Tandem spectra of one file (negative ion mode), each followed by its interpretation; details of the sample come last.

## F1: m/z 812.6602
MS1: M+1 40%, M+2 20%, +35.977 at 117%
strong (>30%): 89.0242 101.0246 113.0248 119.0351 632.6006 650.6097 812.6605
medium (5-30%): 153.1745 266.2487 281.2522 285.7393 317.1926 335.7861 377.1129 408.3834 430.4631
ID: [M-H]- of HexCer 41:1;O3, C47H91NO9. It comes off at 17.5 min. Collision energy 30.
Fragment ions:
89.0242 C3H5O3-
101.0246 C4H5O3-
113.0248 C5H5O3-
119.0351 C4H7O4-
266.2487 C17H32NO-
632.6006 C41H78NO3-
650.6097 C41H80NO4-
812.6605 C47H90NO9- (precursor)

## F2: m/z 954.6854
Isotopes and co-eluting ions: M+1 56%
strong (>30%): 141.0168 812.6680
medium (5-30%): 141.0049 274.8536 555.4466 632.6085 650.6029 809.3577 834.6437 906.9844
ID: No confident match or formula. It comes off at 17.4 min. Collision energy 30.

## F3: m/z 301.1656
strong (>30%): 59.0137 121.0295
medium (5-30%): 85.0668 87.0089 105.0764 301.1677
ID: Composition C15H25O6-; not identified further. It comes off at 17.5 min. Collision energy 30.
Fragment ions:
59.0137 C2H3O2-
85.0668 C5H9O-
87.0089 C3H3O3-
121.0295 C7H5O2-
301.1677 C15H25O6- (precursor)

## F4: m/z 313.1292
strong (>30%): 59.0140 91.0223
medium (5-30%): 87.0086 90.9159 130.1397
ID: Composition C15H21O7-; not identified further. Another ion of the same compound would help confirm this. It comes off at 17.5 min. Collision energy 30.
Fragment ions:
59.0140 C2H3O2-
87.0086 C3H3O3-

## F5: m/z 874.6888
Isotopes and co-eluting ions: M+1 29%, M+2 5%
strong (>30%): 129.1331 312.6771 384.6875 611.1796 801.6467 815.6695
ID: No annotation. It comes off at 17.4 min. Collision energy 30.

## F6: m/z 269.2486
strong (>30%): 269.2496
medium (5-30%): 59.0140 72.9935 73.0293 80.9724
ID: Composition C17H33O2-; not identified further. It comes off at 17.5 min. Collision energy 30.
Fragment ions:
59.0140 C2H3O2-
73.0293 C3H5O2-
269.2496 C17H33O2- (precursor)

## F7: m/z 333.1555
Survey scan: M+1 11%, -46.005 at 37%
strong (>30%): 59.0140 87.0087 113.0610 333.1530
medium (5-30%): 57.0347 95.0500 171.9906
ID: Composition C15H25O8-; not identified further. It comes off at 17.5 min. Collision energy 30.
Fragment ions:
57.0347 C3H5O-
59.0140 C2H3O2-
87.0087 C3H3O3-
95.0500 C6H7O-
113.0610 C6H9O2-
333.1530 C15H25O8- (precursor)

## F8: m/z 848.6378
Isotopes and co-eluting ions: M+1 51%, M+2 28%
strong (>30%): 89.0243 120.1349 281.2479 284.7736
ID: Composition C46H91NO10P-; not identified further. It comes off at 17.5 min. Collision energy 30.
Fragment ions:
89.0243 C3H5O3-
281.2479 C18H33O2-

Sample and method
Species: Caenorhabditis elegans
Acquired on: Thermo Orbitrap ID-X Tribrid
Medium: NGM plates with OP50, 51 mM NaCl
Time: day 1 adult
Method: negative mode lipidomics, C18
Genotype: osm-8(dr170) mutant
Material: whole worms (day 1 adults)
Run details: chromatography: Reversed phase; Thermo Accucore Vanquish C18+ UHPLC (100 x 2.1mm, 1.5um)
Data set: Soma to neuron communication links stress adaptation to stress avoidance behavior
